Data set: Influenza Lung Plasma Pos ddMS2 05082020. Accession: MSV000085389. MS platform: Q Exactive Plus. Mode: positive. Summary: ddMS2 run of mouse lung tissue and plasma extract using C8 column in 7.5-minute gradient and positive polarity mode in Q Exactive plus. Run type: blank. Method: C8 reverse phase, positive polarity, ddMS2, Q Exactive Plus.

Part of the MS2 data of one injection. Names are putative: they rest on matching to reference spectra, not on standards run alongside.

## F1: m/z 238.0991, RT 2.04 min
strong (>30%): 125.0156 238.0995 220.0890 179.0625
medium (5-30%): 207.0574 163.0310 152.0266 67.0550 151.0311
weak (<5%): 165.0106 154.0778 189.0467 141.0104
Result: C13H16ClNO, seen as [M+H]+. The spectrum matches Ketamine, CNC1(c2ccccc2Cl)CCCCC1=O (MSI level 2). No standard was run, so an isomer is possible. (Benzenoids > Benzene and substituted derivatives).
Peak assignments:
- 238.0995 precursor
- 220.0890 C13H15ClN+ (H2O lost)
- 207.0574 C12H12ClO+ (CH5N lost)
- 189.0467 C12H10Cl+ (CH7NO lost)
- 179.0625 C11H12Cl+ (C2H5NO lost)
- 165.0106 C9H6ClO+ (C4H11N lost)
- 163.0310 C10H8Cl+ (C3H9NO lost)
- 152.0266 C8H7ClN+ (C5H10O lost)
- 151.0311 C9H8Cl+ (C4H9NO lost)
- 141.0104 C7H6ClO+ (C6H11N lost)
- 125.0156 C7H6Cl+ chlorobenzyl
- 67.0550 C5H7+

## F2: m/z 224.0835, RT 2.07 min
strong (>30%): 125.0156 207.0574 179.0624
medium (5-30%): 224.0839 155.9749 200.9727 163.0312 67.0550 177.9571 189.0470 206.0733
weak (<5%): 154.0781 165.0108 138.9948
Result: Composition C12H15ClNO+; not identified further. Class: Benzene and substituted derivatives.
Peak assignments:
- 224.0839 precursor
- 207.0574 C12H12ClO+ (NH3 lost)
- 206.0733 C12H13ClN+ (H2O lost)
- 189.0470 C12H10Cl+ (H2O + NH3 lost)
- 179.0624 C11H12Cl+ (CH3NO lost)
- 165.0108 C9H6ClO+ (C3H9N lost)
- 163.0312 C10H8Cl+ (C2H7NO lost)
- 138.9948 C7H4ClO+ (C5H11N lost)
- 125.0156 C7H6Cl+ (C5H9NO lost)
- 67.0550 C5H7+

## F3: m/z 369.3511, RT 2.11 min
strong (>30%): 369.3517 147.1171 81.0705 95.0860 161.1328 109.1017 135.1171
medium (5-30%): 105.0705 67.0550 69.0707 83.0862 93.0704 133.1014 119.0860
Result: Composition C27H45+; not identified further. Class: Steroids and steroid derivatives.
Peak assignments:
- 369.3517 precursor
- 161.1328 C12H17+
- 147.1171 C11H15+
- 135.1171 C10H15+
- 133.1014 C10H13+
- 119.0860 C9H11+
- 109.1017 C8H13+
- 105.0705 C8H9+
- 95.0860 C7H11+
- 93.0704 C7H9+
- 83.0862 C6H11+
- 81.0705 C6H9+
- 69.0707 C5H9+
- 67.0550 C5H7+

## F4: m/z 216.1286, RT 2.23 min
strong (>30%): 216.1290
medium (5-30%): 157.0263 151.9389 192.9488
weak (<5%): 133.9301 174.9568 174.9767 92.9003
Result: No confident match or formula.

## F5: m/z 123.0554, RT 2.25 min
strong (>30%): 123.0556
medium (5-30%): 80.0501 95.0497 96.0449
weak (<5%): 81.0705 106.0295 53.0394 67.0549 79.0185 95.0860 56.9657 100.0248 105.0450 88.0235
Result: [M+H]+ of C6H6N2O. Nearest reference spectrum Nicotinamide, N=C(O)c1cccnc1; the fit is partial, so an isomer is as likely. Could also be Isonicotinamide (NC(=O)c1ccncc1). (Organoheterocyclic compounds / Pyridines and derivatives).
Peak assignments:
- 123.0556 precursor
- 106.0295 C6H4NO+ (NH3 lost)
- 105.0450 C6H5N2+ (H2O lost)
- 96.0449 C5H6NO+ (HCN lost)
- 80.0501 C5H6N+ (HNCO lost)
- 53.0394 C4H5+ (C2H2N2O lost)

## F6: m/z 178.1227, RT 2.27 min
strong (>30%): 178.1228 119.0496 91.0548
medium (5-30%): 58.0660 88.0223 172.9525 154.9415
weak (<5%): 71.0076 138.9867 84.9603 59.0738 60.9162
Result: Composition C11H16NO+; not identified further.
Peak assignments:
- 178.1228 precursor
- 119.0496 C8H7O+ (C3H9N lost)
- 91.0548 C7H7+ (C4H9NO lost)
- 58.0660 C3H8N+
Ranked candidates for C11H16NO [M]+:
- (3-formylphenyl)methyl-trimethylazanium, C[N+](C)(C)Cc1cccc(C=O)c1: 0.34
- (2-formylphenyl)methyl-trimethylazanium, C[N+](C)(C)Cc1ccccc1C=O: 0.27
- trimethyl(phenacyl)azanium, C[N+](C)(C)CC(=O)c1ccccc1: 0.16
- (4-formylphenyl)methyl-trimethylazanium, C[N+](C)(C)Cc1ccc(C=O)cc1: 0.04
- none of these: 0.19

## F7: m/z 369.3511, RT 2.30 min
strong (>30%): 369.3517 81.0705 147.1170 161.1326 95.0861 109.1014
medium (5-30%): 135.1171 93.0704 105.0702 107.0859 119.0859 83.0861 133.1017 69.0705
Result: Composition C27H45+; not identified further. Class: Steroids and steroid derivatives.
Peak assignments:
- 369.3517 precursor
- 161.1326 C12H17+
- 147.1170 C11H15+
- 135.1171 C10H15+
- 133.1017 C10H13+
- 119.0859 C9H11+
- 109.1014 C8H13+
- 107.0859 C8H11+
- 105.0702 C8H9+
- 95.0861 C7H11+
- 93.0704 C7H9+
- 83.0861 C6H11+
- 81.0705 C6H9+
- 69.0705 C5H9+

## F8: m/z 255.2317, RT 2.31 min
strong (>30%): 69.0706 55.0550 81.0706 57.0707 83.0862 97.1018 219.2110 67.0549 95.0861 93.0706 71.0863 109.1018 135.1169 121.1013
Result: Composition C16H31O2+; not identified further. Class: Fatty Acyls.
Peak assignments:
- 219.2110 C16H27+ (2 H2O lost)
- 135.1169 C10H15+
- 121.1013 C9H13+
- 109.1018 C8H13+
- 97.1018 C7H13+
- 95.0861 C7H11+
- 93.0706 C7H9+
- 83.0862 C6H11+
- 81.0706 C6H9+
- 71.0863 C5H11+
- 69.0706 C5H9+
- 67.0549 C5H7+
- 57.0707 C4H9+
- 55.0550 C4H7+

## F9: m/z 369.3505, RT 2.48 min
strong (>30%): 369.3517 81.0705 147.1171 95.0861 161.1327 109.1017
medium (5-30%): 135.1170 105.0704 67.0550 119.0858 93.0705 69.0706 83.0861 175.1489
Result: Composition C27H45+; not identified further. Class: Steroids and steroid derivatives.
Peak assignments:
- 369.3517 precursor
- 175.1489 C13H19+
- 161.1327 C12H17+
- 147.1171 C11H15+
- 135.1170 C10H15+
- 119.0858 C9H11+
- 109.1017 C8H13+
- 105.0704 C8H9+
- 95.0861 C7H11+
- 93.0705 C7H9+
- 83.0861 C6H11+
- 81.0705 C6H9+
- 69.0706 C5H9+
- 67.0550 C5H7+

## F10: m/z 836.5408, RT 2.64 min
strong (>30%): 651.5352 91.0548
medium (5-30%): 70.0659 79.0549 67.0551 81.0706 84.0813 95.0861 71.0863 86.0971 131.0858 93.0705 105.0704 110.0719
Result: Lipid: PS 40:6 (C46H78NO10P, [M+H]+).
Peak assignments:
- 131.0858 C10H11+
- 105.0704 C8H9+
- 95.0861 C7H11+
- 93.0705 C7H9+
- 91.0548 C7H7+
- 84.0813 C5H10N+
- 81.0706 C6H9+
- 79.0549 C6H7+
- 71.0863 C5H11+
- 70.0659 C4H8N+
- 67.0551 C5H7+

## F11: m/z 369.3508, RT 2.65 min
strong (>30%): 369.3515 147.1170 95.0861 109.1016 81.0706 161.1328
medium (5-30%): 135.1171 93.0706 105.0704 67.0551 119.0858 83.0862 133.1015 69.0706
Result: Composition C27H45+; not identified further. Class: Steroids and steroid derivatives.
Peak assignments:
- 369.3515 precursor
- 161.1328 C12H17+
- 147.1170 C11H15+
- 135.1171 C10H15+
- 133.1015 C10H13+
- 119.0858 C9H11+
- 109.1016 C8H13+
- 105.0704 C8H9+
- 95.0861 C7H11+
- 93.0706 C7H9+
- 83.0862 C6H11+
- 81.0706 C6H9+
- 69.0706 C5H9+
- 67.0551 C5H7+

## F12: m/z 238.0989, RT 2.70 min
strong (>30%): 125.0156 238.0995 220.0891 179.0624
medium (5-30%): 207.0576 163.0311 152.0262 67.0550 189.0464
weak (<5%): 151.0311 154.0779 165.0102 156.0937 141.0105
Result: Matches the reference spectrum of Ketamine. Formula C13H16ClNO, ion [M+H]+, structure CNC1(c2ccccc2Cl)CCCCC1=O. (Benzenoids / Benzene and substituted derivatives).
Peak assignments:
- 238.0995 precursor
- 220.0891 C13H15ClN+ (H2O lost)
- 207.0576 C12H12ClO+ (CH5N lost)
- 189.0464 C12H10Cl+ (CH7NO lost)
- 179.0624 C11H12Cl+ (C2H5NO lost)
- 165.0102 C9H6ClO+ (C4H11N lost)
- 163.0311 C10H8Cl+ (C3H9NO lost)
- 152.0262 C8H7ClN+ (C5H10O lost)
- 151.0311 C9H8Cl+ (C4H9NO lost)
- 141.0105 C7H6ClO+ (C6H11N lost)
- 125.0156 C7H6Cl+ chlorobenzyl
- 67.0550 C5H7+
